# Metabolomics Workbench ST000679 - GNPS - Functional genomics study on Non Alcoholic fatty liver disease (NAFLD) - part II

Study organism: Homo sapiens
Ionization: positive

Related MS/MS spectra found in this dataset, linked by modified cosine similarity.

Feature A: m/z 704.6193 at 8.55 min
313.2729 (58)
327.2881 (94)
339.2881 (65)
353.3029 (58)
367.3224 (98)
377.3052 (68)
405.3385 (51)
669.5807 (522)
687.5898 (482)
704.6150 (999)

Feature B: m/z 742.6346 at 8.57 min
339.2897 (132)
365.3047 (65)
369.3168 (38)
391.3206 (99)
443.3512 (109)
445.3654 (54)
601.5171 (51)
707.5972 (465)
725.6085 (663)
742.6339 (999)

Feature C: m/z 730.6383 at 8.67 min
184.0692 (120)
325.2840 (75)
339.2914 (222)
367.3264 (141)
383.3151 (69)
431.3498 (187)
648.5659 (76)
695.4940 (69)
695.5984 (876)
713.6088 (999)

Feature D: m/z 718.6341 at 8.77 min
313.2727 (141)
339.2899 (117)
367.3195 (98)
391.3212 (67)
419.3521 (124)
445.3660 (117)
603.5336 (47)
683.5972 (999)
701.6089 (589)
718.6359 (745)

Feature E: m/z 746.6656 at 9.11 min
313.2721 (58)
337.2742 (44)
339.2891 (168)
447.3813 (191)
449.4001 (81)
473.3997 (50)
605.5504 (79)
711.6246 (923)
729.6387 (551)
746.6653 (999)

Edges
D to E: +28.0315, +C2H4
B to E: +4.0310, +H4
C to E: +16.0273, +CH4
A to D: +14.0148, +CH2

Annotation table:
E: Level 3: DG 44:4 | C47H84O5 | [M+NH4]+. Sum composition; the individual chains are not resolved.
D: Best ion formula, uncertain: C45H84NO5+.
B: Best ion formula, uncertain: C47H84NO5+.
C: Level 4: C46H84NO5+.
A: Main product ions: 687.5898 C44H79O5+, 669.5807 C44H77O4+, 377.3052 C24H41O3+, 327.2881 C20H39O3+. C44H82NO5+; most likely C44H78O5 as [M+NH4]+. No structure assigned.
